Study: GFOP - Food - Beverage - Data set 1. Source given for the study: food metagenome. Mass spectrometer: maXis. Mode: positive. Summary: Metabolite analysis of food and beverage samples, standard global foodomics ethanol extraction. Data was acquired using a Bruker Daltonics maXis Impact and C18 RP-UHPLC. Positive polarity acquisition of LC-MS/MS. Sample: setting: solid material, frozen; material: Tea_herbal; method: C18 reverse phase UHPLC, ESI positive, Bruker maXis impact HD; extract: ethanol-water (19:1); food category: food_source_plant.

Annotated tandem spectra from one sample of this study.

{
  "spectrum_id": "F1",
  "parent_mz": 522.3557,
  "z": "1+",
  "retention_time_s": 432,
  "data": [[184.0735,1000,"C5H15NO4P+"],[522.3553,271,"C26H53NO7P+ (precursor)"],[104.1076,214,"C5H14NO+"],[185.0752,63],[504.3451,57,"C26H51NO6P+ loss of H2O"],[339.2897,55,"C21H39O3+"],[125.0004,46,"C2H6O4P+"]]
}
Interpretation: lysophosphatidylcholine; LPC 18:1; C26H52NO7P; [M+H]+.

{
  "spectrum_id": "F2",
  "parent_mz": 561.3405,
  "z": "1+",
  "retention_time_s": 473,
  "data": [[561.3384,1000,"C30H50NaO8+ (precursor)"],[393.2262,451],[394.2278,94],[559.3257,85],[309.1666,78,"C15H26NaO5+"],[375.2129,73],[207.0993,44,"C10H16NaO3+"],[391.2153,28],[209.1135,27],[558.3833,24],[311.1487,22,"C16H23O6+"],[376.2166,20]]
}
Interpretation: Ion C30H50NaO8+, likely [M+Na]+ of C30H50O8; structure open.

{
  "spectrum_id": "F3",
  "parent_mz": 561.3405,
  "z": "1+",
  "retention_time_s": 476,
  "data": [[393.2248,1000,"C20H34NaO6+"],[561.3403,751,"C30H50NaO8+ (precursor)"],[394.2292,213],[209.1150,48,"C10H18NaO3+"]]
}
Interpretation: Ion C30H50NaO8+, likely [M+Na]+ of C30H50O8; structure open.

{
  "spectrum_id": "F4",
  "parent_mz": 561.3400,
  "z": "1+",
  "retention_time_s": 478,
  "data": [[393.2255,1000,"C20H34NaO6+"],[561.3392,740,"C30H50NaO8+ (precursor)"],[394.2278,208],[209.1125,59]]
}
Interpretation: Ion C30H50NaO8+, likely [M+Na]+ of C30H50O8; structure open.

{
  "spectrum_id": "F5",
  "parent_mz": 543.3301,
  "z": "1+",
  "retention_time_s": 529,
  "data": [[375.2148,1000,"C20H32NaO5+"],[543.3302,541,"C30H48NaO7+ (precursor)"],[376.2187,243],[541.3508,49]]
}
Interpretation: Composition C30H48NaO7+; not identified further.

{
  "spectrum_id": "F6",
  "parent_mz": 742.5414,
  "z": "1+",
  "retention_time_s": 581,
  "data": [[601.5172,1000],[602.5237,333],[263.2367,119,"C18H31O+"],[603.5250,106],[306.2801,86,"C20H36NO+"],[308.2956,78,"C20H38NO+"],[739.5012,57],[598.4916,56],[164.0092,51],[337.2721,49],[576.5070,49],[265.2534,47,"C18H33O+"]]
}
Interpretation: Lipid: PE 36:3 (C41H76NO8P, [M+H]+).
